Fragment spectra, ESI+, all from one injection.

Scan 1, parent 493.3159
(71.0493 13)(C4H7O+) (83.0856 25)(C6H11+) (85.0648 10)(C5H9O+) (95.0856 13)(C7H11+) (125.0962 7)(C8H13O+) (129.0910 15)(C7H13O2+) (137.0958 13)(C9H13O+) (155.1069 19)(C9H15O2+) (173.0960 8)(C12H13O+) (249.1474 22) (283.1682 13) (299.1630 7) (301.1800 100)(C19H25O3+) (303.1939 8) (329.2100 7) (399.2546 8) (439.2850 8)(C28H39O4+ (loss of 3 H2O)) (457.2941 13)(C28H41O5+ (loss of 2 H2O))
ID: Ion formula C28H45O7+; adduct and structure open. Class: Steroids and steroid derivatives. (p = 1.00). RT 0.7 min.

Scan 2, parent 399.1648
(119.0855 10)(C9H11+) (139.0755 6) (143.0854 5) (145.1011 7) (147.0801 14)(C10H11O+) (156.0932 6) (157.1012 5) (159.0799 6)(C11H11O+) (171.1168 9)(C13H15+) (173.0961 36)(C12H13O+) (175.1118 8)(C12H15O+) (189.0907 5)(C12H13O2+) (197.0973 5) (199.1118 17)(C14H15O+) (217.1229 12)(C14H17O2+) (227.1065 11) (245.1171 100)(C15H17O3+) (263.1291 13)
ID: C19H26O9, [M+H]+: C=C(COC(=O)C(O)C(O)CO)C12OC1C1(C)C(=CC2=O)C(O)C(O)CC1C or an isomer (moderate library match). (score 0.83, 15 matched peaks). RT 0.7 min.

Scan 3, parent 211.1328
(57.0340 20)(C3H5O+) (67.0546 14)(C5H7+) (81.0700 55)(C6H9+) (93.0698 43)(C7H9+) (95.0492 17)(C6H7O+) (95.0855 41)(C7H11+) (105.0698 23)(C8H9+) (107.0855 67)(C8H11+) (109.0648 14)(C7H9O+) (109.1014 17)(C8H13+) (119.0854 25)(C9H11+ (loss of C3H8O3)) (121.1011 14)(C9H13+ (loss of C3H6O3)) (135.0804 20)(C9H11O+ (loss of C3H8O2)) (147.1167 50)(C11H15+ (loss of CH2O2 + H2O)) (165.1275 31)(C11H17O+ (loss of CH2O2)) (175.1116 19)(C12H15O+ (loss of 2 H2O)) (193.1223 14)(C12H17O2+ (loss of H2O)) (211.1326 100)(C12H19O3+ precursor)
ID: Ion formula C12H19O3+; adduct and structure open. (p = 1.00). RT 0.8 min.

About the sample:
Instrument: Q Exactive
Preparation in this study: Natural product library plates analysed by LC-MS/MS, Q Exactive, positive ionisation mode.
Sample metadata: method: Q Exactive, positive mode; material: natural product library plate
Dataset: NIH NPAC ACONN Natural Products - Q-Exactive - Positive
